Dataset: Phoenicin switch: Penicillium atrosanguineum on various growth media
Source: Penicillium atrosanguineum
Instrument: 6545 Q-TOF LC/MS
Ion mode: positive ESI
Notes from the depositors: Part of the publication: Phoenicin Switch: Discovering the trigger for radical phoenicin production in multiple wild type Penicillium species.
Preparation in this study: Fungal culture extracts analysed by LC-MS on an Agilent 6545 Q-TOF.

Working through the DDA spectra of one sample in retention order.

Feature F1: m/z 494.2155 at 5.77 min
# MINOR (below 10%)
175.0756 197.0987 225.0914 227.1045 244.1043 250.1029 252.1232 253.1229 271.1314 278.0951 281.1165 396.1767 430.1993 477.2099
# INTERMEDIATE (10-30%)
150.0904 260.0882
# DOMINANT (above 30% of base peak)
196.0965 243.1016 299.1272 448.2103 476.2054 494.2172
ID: Composition C28H32NO7+; not identified further. Class: Carboxylic acids and derivatives. (p = 0.97).
Annotated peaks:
- 150.0904 C9H12NO+
- 175.0756 C11H11O2+
- 196.0965 C10H14NO3+
- 225.0914 C15H13O2+
- 243.1016 C15H15O3+
- 252.1232 C13H18NO4+
- 260.0882 C11H16O7+•
- 281.1165 C18H17O3+
- 299.1272 C18H19O4+ loss of C10H13NO3
- 448.2103 C27H30NO5+ loss of CH2O2
- 476.2054 C28H30NO6+ loss of H2O
- 494.2172 C28H32NO7+ precursor

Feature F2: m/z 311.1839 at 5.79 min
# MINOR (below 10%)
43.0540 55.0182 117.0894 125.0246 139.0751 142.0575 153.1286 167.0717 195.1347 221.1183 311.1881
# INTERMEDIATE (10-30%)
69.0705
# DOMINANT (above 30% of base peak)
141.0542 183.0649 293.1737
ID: C17H27O5+; most likely C17H26O5 as [M+H]+. No structure assigned. Class: Fatty Acyls. (p = 0.96).
Candidates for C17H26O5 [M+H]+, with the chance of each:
- CC(=CC(C)CCO)CCC(O)Cc1cc(O)c(C)c(=O)o1, p=8%
- Sclerketide D, CC(=CC(C)C(C)O)CCC(O)Cc1cc(O)c(C)c(=O)o1, p=6%
- CCCCCCCC(O)CC(=O)Cc1cc(OC)cc(=O)o1 (in silico), p=5%
- none of these, p=81%
Annotated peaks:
- 69.0705 C5H9+
- 141.0542 C7H9O3+ loss of C10H18O2
- 183.0649 C9H11O4+ loss of C8H16O
- 293.1737 C17H25O4+ loss of H2O
- 311.1881 C17H27O5+ precursor

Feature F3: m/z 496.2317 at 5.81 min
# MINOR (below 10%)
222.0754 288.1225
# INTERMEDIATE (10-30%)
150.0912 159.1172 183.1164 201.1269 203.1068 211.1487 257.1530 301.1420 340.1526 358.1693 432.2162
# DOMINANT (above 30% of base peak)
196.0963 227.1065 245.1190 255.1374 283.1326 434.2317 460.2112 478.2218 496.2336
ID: Composition C28H34NO7+; not identified further. (p = 0.92).
Annotated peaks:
- 150.0912 C9H12NO+
- 159.1172 C12H15+
- 183.1164 C14H15+
- 196.0963 C10H14NO3+
- 201.1269 C14H17O+
- 203.1068 C13H15O2+
- 211.1487 C16H19+
- 222.0754 C11H12NO4+
- 227.1065 C15H15O2+
- 245.1190 C18H15N+•
- 255.1374 C17H19O2+
- 257.1530 C17H21O2+
- 283.1326 C18H19O3+
- 288.1225 C16H18NO4+
- 340.1526 C17H24O7+•
- 432.2162 C27H30NO4+ loss of CH2O2 + H2O
- 434.2317 C27H32NO4+ loss of CH2O3
- 460.2112 C28H30NO5+ loss of 2 H2O
- 478.2218 C28H32NO6+ loss of H2O
- 496.2336 C28H34NO7+ precursor

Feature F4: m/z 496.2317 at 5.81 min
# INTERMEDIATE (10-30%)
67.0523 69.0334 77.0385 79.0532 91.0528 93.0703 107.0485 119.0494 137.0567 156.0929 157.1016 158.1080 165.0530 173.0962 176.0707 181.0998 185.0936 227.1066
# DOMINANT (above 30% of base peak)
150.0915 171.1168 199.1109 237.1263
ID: Composition C28H34NO7+; not identified further. (p = 0.91).
Annotated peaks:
- 69.0334 C4H5O+
- 77.0385 C6H5+
- 79.0532 C6H7+
- 93.0703 C7H9+
- 107.0485 C7H7O+
- 119.0494 C8H7O+
- 150.0915 C9H12NO+
- 156.0929 C12H12+•
- 157.1016 C12H13+
- 158.1080 C12H14+•
- 171.1168 C13H15+
- 173.0962 C12H13O+
- 176.0707 C10H10NO2+
- 199.1109 C14H15O+
- 227.1066 C15H15O2+
- 237.1263 C17H17O+

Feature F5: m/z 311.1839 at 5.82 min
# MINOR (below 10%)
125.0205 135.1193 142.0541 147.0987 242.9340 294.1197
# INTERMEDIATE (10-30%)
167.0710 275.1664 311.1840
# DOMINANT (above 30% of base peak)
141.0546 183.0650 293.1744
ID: C17H27O5+; most likely C17H26O5 as [M+H]+. No structure assigned. Class: Fatty Acyls. (p = 0.96).
Candidates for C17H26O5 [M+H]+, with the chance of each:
- CC(=CC(C)CCO)CCC(O)Cc1cc(O)c(C)c(=O)o1, p=8%
- Sclerketide D, CC(=CC(C)C(C)O)CCC(O)Cc1cc(O)c(C)c(=O)o1, p=6%
- CCCCCCCC(O)CC(=O)Cc1cc(OC)cc(=O)o1 (in silico), p=5%
- none of these, p=81%
Annotated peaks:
- 141.0546 C7H9O3+ loss of C10H18O2
- 167.0710 C9H11O3+ loss of C8H16O2
- 183.0650 C9H11O4+ loss of C8H16O
- 293.1744 C17H25O4+ loss of H2O
- 311.1840 C17H27O5+ precursor

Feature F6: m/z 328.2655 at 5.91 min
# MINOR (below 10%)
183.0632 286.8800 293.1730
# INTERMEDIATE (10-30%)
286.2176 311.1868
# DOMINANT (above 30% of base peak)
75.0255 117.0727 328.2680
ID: Not annotated.

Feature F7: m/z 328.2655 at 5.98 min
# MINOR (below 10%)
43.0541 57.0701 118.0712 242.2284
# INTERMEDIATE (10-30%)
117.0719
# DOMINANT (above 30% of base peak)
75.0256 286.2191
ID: Unknown.

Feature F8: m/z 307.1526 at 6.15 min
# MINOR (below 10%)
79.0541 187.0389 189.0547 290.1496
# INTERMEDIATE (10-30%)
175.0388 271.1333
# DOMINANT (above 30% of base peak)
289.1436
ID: C17H23O5+; most likely C17H22O5 as [M+H]+. No structure assigned. (p = 0.96).
Annotated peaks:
- 175.0388 C10H7O3+ loss of C7H16O2
- 189.0547 C11H9O3+ loss of C6H14O2
- 271.1333 C17H19O3+ loss of 2 H2O
- 289.1436 C17H21O4+ loss of H2O

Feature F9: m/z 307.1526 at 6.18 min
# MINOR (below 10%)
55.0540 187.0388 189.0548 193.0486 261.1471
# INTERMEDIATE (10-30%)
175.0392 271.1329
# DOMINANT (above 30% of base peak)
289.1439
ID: C17H23O5+; most likely C17H22O5 as [M+H]+. No structure assigned. (p = 0.96).
Annotated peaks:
- 175.0392 C10H7O3+ loss of C7H16O2
- 271.1329 C17H19O3+ loss of 2 H2O
- 289.1439 C17H21O4+ loss of H2O

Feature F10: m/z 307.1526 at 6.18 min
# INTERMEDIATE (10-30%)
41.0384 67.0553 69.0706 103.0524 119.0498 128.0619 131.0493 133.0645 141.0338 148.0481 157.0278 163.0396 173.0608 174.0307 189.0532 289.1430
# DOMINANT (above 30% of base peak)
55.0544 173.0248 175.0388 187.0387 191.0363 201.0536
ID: C17H23O5+; most likely C17H22O5 as [M+H]+. No structure assigned. (p = 0.90).
Candidates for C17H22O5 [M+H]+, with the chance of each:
- CCCCCCCC1CC2=CC(=O)C(C(=O)O)=C(O)C2=CO1, p=15%
- none of these, p=85%
Annotated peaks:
- 41.0384 C3H5+
- 55.0544 C4H7+
- 69.0706 C5H9+
- 119.0498 C8H7O+ loss of C9H16O4
- 128.0619 C10H8+•
- 131.0493 C9H7O+ loss of C8H16O4
- 133.0645 C9H9O+ loss of C8H14O4
- 163.0396 C9H7O3+ loss of C8H16O2
- 175.0388 C10H7O3+ loss of C7H16O2
- 289.1430 C17H21O4+ loss of H2O

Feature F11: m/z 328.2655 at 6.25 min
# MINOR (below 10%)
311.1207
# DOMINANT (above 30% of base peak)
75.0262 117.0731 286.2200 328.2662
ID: Best formula C19H37NOS as [M+H]+; not identified further.
Annotated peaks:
- 75.0262 C3H7S+
- 117.0731 C6H13S+
- 286.2200 C16H32NOS+ loss of C3H6
- 328.2662 C19H38NOS+ precursor

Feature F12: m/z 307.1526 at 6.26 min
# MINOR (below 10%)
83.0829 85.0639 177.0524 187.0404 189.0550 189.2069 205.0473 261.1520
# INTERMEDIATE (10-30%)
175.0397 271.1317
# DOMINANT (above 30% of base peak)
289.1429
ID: C17H23O5+; most likely C17H22O5 as [M+H]+. No structure assigned. (p = 0.95).
Annotated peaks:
- 175.0397 C10H7O3+ loss of C7H16O2
- 189.0550 C11H9O3+ loss of C6H14O2
- 289.1429 C17H21O4+ loss of H2O

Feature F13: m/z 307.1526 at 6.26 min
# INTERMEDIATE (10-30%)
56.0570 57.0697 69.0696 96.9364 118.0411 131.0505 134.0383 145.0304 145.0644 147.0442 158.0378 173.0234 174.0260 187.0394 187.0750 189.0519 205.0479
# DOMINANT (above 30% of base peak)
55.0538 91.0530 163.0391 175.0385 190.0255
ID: Composition C17H23O5+; not identified further. (p = 0.97).
Annotated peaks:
- 55.0538 C4H7+
- 57.0697 C4H9+
- 69.0696 C5H9+
- 118.0411 C8H6O+•
- 145.0644 C10H9O+ loss of C7H14O4
- 147.0442 C9H7O2+ loss of C8H16O3
- 163.0391 C9H7O3+ loss of C8H16O2
- 175.0385 C10H7O3+ loss of C7H16O2
- 187.0750 C12H11O2+ loss of C5H12O3
- 190.0255 C10H6O4+•

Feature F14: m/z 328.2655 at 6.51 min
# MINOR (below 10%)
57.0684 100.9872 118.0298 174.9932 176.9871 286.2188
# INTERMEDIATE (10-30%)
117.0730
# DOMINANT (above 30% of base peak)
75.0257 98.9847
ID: Not annotated.

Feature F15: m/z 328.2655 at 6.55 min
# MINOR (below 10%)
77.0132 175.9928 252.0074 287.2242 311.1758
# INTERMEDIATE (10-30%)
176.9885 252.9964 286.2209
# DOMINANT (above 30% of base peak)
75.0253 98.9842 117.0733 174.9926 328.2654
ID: Unassigned.

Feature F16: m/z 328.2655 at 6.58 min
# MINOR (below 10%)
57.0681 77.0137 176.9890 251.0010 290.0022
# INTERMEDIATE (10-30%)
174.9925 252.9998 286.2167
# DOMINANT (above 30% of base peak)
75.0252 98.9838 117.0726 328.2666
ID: Unassigned.

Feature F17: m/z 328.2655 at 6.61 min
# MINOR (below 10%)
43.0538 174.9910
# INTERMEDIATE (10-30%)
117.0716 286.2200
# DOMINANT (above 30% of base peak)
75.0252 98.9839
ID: Unassigned.

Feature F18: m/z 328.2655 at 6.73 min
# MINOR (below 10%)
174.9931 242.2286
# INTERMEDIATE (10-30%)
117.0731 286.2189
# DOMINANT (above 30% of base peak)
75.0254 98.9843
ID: No annotation.

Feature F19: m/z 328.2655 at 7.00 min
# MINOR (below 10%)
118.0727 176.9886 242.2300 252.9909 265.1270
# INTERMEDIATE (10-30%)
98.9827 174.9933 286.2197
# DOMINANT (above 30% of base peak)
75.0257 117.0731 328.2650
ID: Unassigned.

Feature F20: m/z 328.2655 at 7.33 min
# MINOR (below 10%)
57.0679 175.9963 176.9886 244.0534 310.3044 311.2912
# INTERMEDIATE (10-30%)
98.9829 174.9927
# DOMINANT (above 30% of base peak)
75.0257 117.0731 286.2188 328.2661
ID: Unassigned.

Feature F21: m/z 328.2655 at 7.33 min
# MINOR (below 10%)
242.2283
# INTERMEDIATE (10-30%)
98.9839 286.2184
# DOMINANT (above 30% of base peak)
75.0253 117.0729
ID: Unassigned.

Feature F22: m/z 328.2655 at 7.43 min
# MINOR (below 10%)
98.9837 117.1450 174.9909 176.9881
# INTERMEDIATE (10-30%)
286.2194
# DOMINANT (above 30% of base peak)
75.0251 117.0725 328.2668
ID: Unassigned.

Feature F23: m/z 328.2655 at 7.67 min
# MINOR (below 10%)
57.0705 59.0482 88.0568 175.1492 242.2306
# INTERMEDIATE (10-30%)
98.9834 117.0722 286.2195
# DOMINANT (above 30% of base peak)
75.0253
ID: Not annotated.

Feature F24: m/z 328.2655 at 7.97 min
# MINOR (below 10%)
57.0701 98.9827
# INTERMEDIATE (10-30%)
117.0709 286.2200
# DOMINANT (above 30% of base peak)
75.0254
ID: No annotation.

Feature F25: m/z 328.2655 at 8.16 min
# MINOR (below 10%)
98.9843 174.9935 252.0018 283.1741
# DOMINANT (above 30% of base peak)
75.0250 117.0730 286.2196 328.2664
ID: Not annotated.
